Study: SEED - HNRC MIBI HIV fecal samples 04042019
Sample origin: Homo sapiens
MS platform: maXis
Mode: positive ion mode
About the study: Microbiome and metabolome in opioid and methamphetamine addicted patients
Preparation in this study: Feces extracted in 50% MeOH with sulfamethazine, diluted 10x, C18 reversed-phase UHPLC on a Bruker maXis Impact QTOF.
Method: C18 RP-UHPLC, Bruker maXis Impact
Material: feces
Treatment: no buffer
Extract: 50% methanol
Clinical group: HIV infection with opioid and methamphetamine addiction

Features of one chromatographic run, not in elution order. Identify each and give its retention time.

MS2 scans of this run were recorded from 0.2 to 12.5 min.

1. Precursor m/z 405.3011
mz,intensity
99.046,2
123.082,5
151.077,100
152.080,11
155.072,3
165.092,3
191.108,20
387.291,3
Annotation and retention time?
Ion formula C25H41O4+; adduct and structure open. (p = 1.00). Retention time: 7.4 min.
Peak assignments: 123.082: C8H11O+; 151.077: C9H11O2+; 191.108: C12H15O2+

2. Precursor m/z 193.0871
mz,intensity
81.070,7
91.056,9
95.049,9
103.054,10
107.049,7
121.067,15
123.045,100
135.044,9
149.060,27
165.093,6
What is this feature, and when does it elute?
Ion formula C11H13O3+; adduct and structure open. May be an in-source fragment. (p = 1.00). Retention time: 3.0 min.
Peak assignments: 81.070: C6H9+; 95.049: C6H7O+ loss of C5H6O2; 103.054: C8H7+ loss of C3H6O3; 107.049: C7H7O+ loss of C4H6O2; 123.045: C7H7O2+ loss of C4H6O; 135.044: C8H7O2+ loss of C3H6O; 149.060: C9H9O2+ loss of C2H4O

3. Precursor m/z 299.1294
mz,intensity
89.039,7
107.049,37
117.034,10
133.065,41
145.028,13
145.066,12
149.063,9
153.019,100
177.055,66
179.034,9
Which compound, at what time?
C18H19O4+; most likely C18H18O4 as [M+H]+. No structure assigned. (p = 0.82). Retention time: 4.4 min.
Peak assignments: 89.039: C7H5+; 107.049: C7H7O+; 117.034: C8H5O+; 133.065: C9H9O+; 145.066: C10H9O+; 153.019: C7H5O4+; 177.055: C10H9O3+; 179.034: C9H7O4+

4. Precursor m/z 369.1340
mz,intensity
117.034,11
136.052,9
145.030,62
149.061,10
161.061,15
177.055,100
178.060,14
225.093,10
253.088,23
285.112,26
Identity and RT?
C21H20O6, seen as [M+H]+. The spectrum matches curcumin, COc1cc(C=CC(=O)CC(=O)C=Cc2ccc(O)c(OC)c2)ccc1O (MSI level 2). The isomer COc1cc(C=CC(=O)C=C(O)C=Cc2ccc(O)c(OC)c2)ccc1O fits about as well. Retention time: 5.6 min.
Peak assignments: 117.034: C8H5O+; 145.030: C9H5O2+; 149.061: C9H9O2+; 161.061: C10H9O2+; 177.055: C10H9O3+; 253.088: C16H13O3+

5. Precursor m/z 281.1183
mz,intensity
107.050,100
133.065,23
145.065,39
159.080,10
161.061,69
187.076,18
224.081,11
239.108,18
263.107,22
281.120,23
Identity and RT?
Ion formula C18H17O3+; adduct and structure open. (p = 1.00). Retention time: 3.5 min.
Peak assignments: 107.050: C7H7O+; 133.065: C9H9O+; 145.065: C10H9O+; 159.080: C11H11O+; 161.061: C10H9O2+; 187.076: C12H11O2+ loss of C6H6O; 239.108: C16H15O2+ loss of C2H2O; 263.107: C18H15O2+ loss of H2O; 281.120: precursor

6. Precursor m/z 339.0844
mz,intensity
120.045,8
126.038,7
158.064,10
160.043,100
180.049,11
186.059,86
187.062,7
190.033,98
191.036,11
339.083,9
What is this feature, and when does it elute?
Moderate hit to Pyochelin Methyl Ester, COC(=O)C1CSC(C2CSC(c3ccccc3O)=N2)N1C; C15H18N2O3S2 as [M+H]+. The formula is firmer than the structure. Retention time: 6.0 min.
Peak assignments: 120.045: C7H6NO+; 126.038: C6H8NS+; 158.064: C7H12NOS+; 160.043: C6H10NO2S+; 180.049: C9H10NOS+; 186.059: C8H12NO2S+; 190.033: C10H8NOS+; 339.083: precursor

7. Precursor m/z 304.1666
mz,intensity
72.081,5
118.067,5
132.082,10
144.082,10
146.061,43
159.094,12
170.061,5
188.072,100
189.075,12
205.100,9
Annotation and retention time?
C16H22N3O3+; most likely C16H21N3O3 as [M+H]+. No structure assigned. (p = 0.98). Retention time: 3.1 min.
Candidates for C16H21N3O3 [M+H]+, with the chance of each: Val-trp, CC(C)C(N)C(=O)NC(Cc1c[nH]c2ccccc12)C(=O)O, p=30%; 2-(2-aminopentanoylamino)-3-(1H-indol-3-yl)propanoic acid, CCCC(N)C(=O)NC(Cc1c[nH]c2ccccc12)C(=O)O, p=7%; tryptophylvaline, CC(C)C(NC(=O)C(N)Cc1c[nH]c2ccccc12)C(=O)O, p=4%; not listed, p=59%
Peak assignments: 72.081: C4H10N+; 118.067: C8H8N+; 132.082: C9H10N+; 144.082: C10H10N+; 146.061: C9H8NO+; 170.061: C11H8NO+; 188.072: C11H10NO2+

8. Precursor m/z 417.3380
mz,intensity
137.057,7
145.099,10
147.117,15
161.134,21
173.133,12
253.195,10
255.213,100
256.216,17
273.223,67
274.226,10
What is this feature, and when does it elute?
Tentative: Tigogenin (C27H44O3, [M+H]+), CC1CCC2(OC1)OC1CC3C4CCC5CC(O)CCC5(C)C4CCC3(C)C1C2C, or a close isomer. Retention time: 8.3 min.
Peak assignments: 147.117: C11H15+; 161.134: C12H17+; 173.133: C13H17+; 255.213: C19H27+; 273.223: C19H29O+

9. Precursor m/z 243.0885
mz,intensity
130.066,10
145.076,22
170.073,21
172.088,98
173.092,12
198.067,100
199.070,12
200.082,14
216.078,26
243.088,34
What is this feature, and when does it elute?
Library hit: lumichrome; C12H10N4O2; [M+H]+; Cc1cc2nc3c(=O)[nH]c(=O)[nH]c3nc2cc1C. Retention time: 3.5 min.
Peak assignments: 130.066: C9H8N+; 145.076: C9H9N2+ loss of C3H2N2O2; 170.073: C10H8N3+ loss of C2H3NO2; 172.088: C10H10N3+ loss of C2HNO2; 198.067: C11H8N3O+ loss of CH3NO; 216.078: C11H10N3O2+ loss of HCN; 243.088: precursor

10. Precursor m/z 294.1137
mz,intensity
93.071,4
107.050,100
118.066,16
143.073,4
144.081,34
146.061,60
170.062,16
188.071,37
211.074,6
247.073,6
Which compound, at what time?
Tentative composition C18H16NO3+. (p = 0.57). Retention time: 3.4 min.
Peak assignments: 107.050: C7H7O+; 118.066: C8H8N+; 144.081: C10H10N+; 146.061: C9H8NO+; 170.062: C11H8NO+; 188.071: C11H10NO2+

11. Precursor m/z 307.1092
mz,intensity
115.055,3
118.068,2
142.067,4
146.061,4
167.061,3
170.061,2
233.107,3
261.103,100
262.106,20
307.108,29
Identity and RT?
C18H15N2O3+; most likely C18H14N2O3 as [M+H]+. No structure assigned. (p = 0.93). Retention time: 3.4 min.
Peak assignments: 146.061: C9H8NO+; 261.103: C17H13N2O+ loss of CH2O2; 307.108: precursor

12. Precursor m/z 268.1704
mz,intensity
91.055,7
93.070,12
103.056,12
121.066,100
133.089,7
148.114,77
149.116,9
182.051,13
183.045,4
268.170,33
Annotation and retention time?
Ion formula C18H22NO+; adduct and structure open. (p = 0.99). Retention time: 3.3 min.
Candidates, with the chance of each: N-(p-Hydroxyphenethyl)actinidine, Cc1c[n+](CCc2ccc(O)cc2)cc2c1CCC2C as [M]+, p=30%; 3-[1-(1,2,4,5-tetrahydro-3-benzazepin-3-yl)ethyl]phenol, CC(c1cccc(O)c1)N1CCc2ccccc2CC1 as [M+H]+, p=6%; not listed, p=64%
Peak assignments: 91.055: C7H7+; 93.070: C7H9+; 121.066: C8H9O+; 148.114: C10H14N+; 268.170: precursor

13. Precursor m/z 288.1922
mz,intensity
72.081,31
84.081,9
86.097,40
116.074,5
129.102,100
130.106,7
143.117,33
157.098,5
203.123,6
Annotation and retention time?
C13H26N3O4+; most likely C13H25N3O4 as [M+H]+. No structure assigned. (p = 0.97). Retention time: 2.2 min.
Candidates for C13H25N3O4 [M+H]+, with the chance of each: Gly-Ile-Val, CCC(C)C(NC(=O)CN)C(=O)NC(C(=O)O)C(C)C, p=7%; Gly-Val-Ile, CCC(C)C(NC(=O)C(NC(=O)CN)C(C)C)C(=O)O, p=6%; not listed, p=87%
Peak assignments: 72.081: C4H10N+; 84.081: C5H10N+; 86.097: C5H12N+; 129.102: C6H13N2O+; 157.098: C7H13N2O2+

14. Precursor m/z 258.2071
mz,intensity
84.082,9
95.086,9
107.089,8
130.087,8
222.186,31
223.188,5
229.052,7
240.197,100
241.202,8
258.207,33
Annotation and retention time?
C14H28NO3+; most likely C14H27NO3 as [M+H]+. No structure assigned. (p = 0.91). Retention time: 2.9 min.
Candidates for C14H27NO3 [M+H]+, with the chance of each: CC1NC(CCCCCCCC(=O)O)CCC1O, p=21%; not listed, p=79%
Peak assignments: 84.082: C5H10N+; 95.086: C7H11+; 130.087: C6H12NO2+; 222.186: C14H24NO+ loss of 2 H2O; 240.197: C14H26NO2+ loss of H2O; 258.207: precursor
